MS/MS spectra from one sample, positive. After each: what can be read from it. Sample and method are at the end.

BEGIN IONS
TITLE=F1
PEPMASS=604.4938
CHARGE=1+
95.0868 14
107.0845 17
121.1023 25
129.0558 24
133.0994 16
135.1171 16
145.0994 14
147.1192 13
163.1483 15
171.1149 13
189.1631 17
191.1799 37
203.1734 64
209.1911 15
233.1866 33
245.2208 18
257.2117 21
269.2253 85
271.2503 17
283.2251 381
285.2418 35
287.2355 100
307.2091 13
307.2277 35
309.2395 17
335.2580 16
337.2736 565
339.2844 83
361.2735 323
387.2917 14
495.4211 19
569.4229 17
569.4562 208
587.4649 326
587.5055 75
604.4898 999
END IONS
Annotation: Lipid: DG 34:5 (C37H62O5, [M+NH4]+). Sum composition; the individual chains are not resolved. tR 392 s.
Annotated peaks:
604.4898 = precursor
587.4649 = C37H63O5+ (NH3 lost)
569.4562 = C37H61O4+ (H2O + NH3 lost)
361.2735 = C23H37O3+
337.2736 = C21H37O3+
307.2277 = C19H31O3+
287.2355 = C20H31O+
285.2418 = C17H33O3+
269.2253 = C20H29+
191.1799 = C14H23+

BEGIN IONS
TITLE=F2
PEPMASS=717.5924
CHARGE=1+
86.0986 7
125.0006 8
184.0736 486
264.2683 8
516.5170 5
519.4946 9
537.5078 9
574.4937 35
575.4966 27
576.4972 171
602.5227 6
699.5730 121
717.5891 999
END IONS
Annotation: sphingomyelin; SM 35:1;O2; C40H81N2O6P; [M+H]+. Only the total of carbons and double bonds is known. tR 351 s.
Annotated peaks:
717.5891 = precursor
574.4937 = C33H69NO4P+
184.0736 = C5H15NO4P+

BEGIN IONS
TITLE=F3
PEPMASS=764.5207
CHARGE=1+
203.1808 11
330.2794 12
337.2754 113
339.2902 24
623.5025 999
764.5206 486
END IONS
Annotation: Lipid: PE 38:6 (C43H74NO8P, [M+H]+). Only the total of carbons and double bonds is known. tR 363 s.
Annotated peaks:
764.5206 = precursor
623.5025 = C41H67O4+
337.2754 = C21H37O3+

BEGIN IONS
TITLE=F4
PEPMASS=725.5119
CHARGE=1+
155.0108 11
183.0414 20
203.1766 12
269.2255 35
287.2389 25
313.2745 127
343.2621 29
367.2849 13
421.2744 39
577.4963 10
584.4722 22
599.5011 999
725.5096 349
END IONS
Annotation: C41H74O8P+; most likely C41H73O8P as [M+H]+. No structure assigned. Class: Glycerophospholipids. Estimated probability 0.99. tR 346 s.
Candidates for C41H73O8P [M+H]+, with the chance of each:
CCCCCC=CCC=CCC=CCC=CCCCC(=O)OC(COC(=O)CCCCCCCCCCCCCCC)COP(=O)(O)OCC, p=0.30
CCCCCC=CCC=CCC=CCC=CCCCC(=O)OCC(COP(=O)(O)OCC)OC(=O)CCCCCCCCCCCCCCC (in silico), p=0.03
other, p=0.67
Annotated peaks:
725.5096 = precursor
599.5011 = C39H67O4+
313.2745 = C19H37O3+

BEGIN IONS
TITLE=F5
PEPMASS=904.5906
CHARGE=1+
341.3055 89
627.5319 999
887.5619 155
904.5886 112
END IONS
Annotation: C47H87NO13P+; most likely C47H83O13P as [M+NH4]+. No structure assigned. Class: Glycerophospholipids. Estimated probability 0.99. tR 352 s.
Annotated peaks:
904.5886 = precursor
887.5619 = C47H84O13P+ (NH3 lost)
627.5319 = C41H71O4+
341.3055 = C21H41O3+

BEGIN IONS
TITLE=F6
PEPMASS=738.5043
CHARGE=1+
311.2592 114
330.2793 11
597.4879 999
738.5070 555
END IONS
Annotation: Ion formula C41H73NO8P+; adduct and structure open. Class: Glycerophospholipids. Estimated probability 0.98. tR 353 s.
Annotated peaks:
738.5070 = precursor
597.4879 = C39H65O4+
311.2592 = C19H35O3+

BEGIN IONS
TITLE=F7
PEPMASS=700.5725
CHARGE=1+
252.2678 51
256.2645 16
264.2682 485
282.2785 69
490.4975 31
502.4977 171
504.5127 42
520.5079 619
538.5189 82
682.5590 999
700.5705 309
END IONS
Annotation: hexosylceramide; HexCer 18:1;O2/16:0; C40H77NO8; [M+H]+. Double-bond positions are not determined. tR 366 s.
Annotated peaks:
700.5705 = precursor
682.5590 = C40H76NO7+ (H2O lost)
538.5189 = C34H68NO3+
520.5079 = C34H66NO2+
504.5127 = C34H66NO+
502.4977 = C34H64NO+
282.2785 = C18H36NO+
264.2682 = C18H34N+
252.2678 = C17H34N+

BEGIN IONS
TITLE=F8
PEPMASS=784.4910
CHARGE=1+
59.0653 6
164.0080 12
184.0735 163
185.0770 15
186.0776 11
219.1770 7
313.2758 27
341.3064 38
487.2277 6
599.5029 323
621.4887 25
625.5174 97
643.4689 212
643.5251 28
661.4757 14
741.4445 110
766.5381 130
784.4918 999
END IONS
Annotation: Formula only (level 4): ion C45H71NO8P+; adduct uncertain. tR 344 s.
Annotated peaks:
784.4918 = precursor
661.4757 = C43H66O3P+
625.5174 = C41H69O4+
621.4887 = C41H65O4+
599.5029 = C39H67O4+
341.3064 = C21H41O3+
184.0735 = C5H15NO4P+

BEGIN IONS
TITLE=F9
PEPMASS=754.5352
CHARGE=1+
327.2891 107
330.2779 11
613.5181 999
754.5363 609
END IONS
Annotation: Ion formula C42H77NO8P+; adduct and structure open. Class: Glycerophospholipids. Estimated probability 1.00. tR 399 s.
Annotated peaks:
754.5363 = precursor
613.5181 = C40H69O4+
327.2891 = C20H39O3+

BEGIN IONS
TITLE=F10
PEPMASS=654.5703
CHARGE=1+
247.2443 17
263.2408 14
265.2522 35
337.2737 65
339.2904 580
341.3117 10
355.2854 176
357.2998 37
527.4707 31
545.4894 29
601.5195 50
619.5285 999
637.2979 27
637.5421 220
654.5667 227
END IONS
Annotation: Tentative composition C39H76NO6+. tR 355 s.
Annotated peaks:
654.5667 = precursor
637.5421 = C39H73O6+ (NH3 lost)
619.5285 = C39H71O5+ (H2O + NH3 lost)
601.5195 = C39H69O4+ (2 H2O + NH3 lost)
355.2854 = C21H39O4+
339.2904 = C21H39O3+
337.2737 = C21H37O3+

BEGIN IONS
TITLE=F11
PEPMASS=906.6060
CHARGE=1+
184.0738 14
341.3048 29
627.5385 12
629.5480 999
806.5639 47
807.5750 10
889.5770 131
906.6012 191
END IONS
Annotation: PI 38:3, C47H85O13P, [M+NH4]+; phosphatidylinositol by its class-specific fragments. Sum composition; the individual chains are not resolved. tR 368 s.
Annotated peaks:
906.6012 = precursor
889.5770 = C47H86O13P+ (NH3 lost)
629.5480 = C41H73O4+

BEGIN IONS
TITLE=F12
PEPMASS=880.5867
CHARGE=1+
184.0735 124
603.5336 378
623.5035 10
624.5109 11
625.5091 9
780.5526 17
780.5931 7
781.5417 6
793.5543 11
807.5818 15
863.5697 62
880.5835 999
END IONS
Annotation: Level 4: C45H87NO13P+. tR 355 s.
Annotated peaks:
880.5835 = precursor
863.5697 = C45H84O13P+ (NH3 lost)
780.5526 = C44H79NO8P+
603.5336 = C39H71O4+
184.0735 = C5H15NO4P+

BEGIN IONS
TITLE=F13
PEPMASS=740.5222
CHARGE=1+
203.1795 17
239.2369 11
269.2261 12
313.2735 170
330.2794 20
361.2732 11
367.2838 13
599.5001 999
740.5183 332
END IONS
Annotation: Lipid: PE 36:4 (C41H74NO8P, [M+H]+). tR 387 s.
Annotated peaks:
740.5183 = precursor
599.5001 = C39H67O4+
313.2735 = C19H37O3+

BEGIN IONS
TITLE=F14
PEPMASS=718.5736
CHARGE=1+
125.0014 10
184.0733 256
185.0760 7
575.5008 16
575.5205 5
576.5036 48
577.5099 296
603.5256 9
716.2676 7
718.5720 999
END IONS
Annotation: [M+H]+ of PC O-32:1, C40H80NO7P (rule-based lipid annotation). Sum composition; the individual chains are not resolved. tR 398 s.
Annotated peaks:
718.5720 = precursor
575.5008 = C37H67O4+
184.0733 = C5H15NO4P+

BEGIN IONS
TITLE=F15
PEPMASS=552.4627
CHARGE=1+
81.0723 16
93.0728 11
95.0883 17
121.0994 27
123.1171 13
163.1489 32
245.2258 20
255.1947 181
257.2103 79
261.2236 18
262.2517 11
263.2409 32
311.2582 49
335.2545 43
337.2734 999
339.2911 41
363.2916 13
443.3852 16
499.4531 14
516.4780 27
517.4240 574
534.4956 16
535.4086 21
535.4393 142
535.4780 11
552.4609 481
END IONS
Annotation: Lipid: DG 12:1_18:2 (C33H58O5, [M+NH4]+). Chain lengths come from the fragments; sn-positions and double-bond positions are open. tR 358 s.
Annotated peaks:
552.4609 = precursor
517.4240 = C33H57O4+ (H2O + NH3 lost)
339.2911 = C21H39O3+
337.2734 = C21H37O3+
311.2582 = C19H35O3+
257.2103 = C15H29O3+
255.1947 = C15H27O3+

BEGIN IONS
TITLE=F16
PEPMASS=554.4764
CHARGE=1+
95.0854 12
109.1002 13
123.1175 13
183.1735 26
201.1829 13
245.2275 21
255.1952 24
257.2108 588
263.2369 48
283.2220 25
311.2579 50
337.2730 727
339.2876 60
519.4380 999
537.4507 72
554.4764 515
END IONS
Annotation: Lipid: DG 12:0_18:2 (C33H60O5, [M+NH4]+). tR 381 s.
Annotated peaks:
554.4764 = precursor
537.4507 = C33H61O5+ (NH3 lost)
519.4380 = C33H59O4+ (H2O + NH3 lost)
339.2876 = C21H39O3+
337.2730 = C21H37O3+
311.2579 = C19H35O3+
263.2369 = C18H31O+
257.2108 = C15H29O3+

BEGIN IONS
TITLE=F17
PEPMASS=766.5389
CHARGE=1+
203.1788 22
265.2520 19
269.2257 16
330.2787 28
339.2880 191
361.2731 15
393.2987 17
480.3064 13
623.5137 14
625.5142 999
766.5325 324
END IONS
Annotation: Lipid: PE 38:5 (C43H76NO8P, [M+H]+). tR 392 s.
Annotated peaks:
766.5325 = precursor
339.2880 = C21H39O3+

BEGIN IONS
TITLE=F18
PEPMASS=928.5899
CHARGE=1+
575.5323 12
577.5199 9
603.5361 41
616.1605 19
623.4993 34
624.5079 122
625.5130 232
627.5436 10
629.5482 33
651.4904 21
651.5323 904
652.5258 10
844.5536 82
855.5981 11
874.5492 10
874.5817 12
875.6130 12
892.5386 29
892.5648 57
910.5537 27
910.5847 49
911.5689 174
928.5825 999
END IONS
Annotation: PI 40:6, C49H83O13P, [M+NH4]+; phosphatidylinositol by its class-specific fragments. tR 347 s.
Annotated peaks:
928.5825 = precursor
911.5689 = C49H84O13P+ (NH3 lost)
910.5847 = C49H85NO12P+ (H2O lost)
603.5361 = C39H71O4+

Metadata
Source: Mus musculus
Genotype: Bmal1 knockdown (shBmal1 adenovirus)
Material: liver tissue (pooled)
Treatment: 5% ethanol diet, 10 days
Method: positive mode
Project: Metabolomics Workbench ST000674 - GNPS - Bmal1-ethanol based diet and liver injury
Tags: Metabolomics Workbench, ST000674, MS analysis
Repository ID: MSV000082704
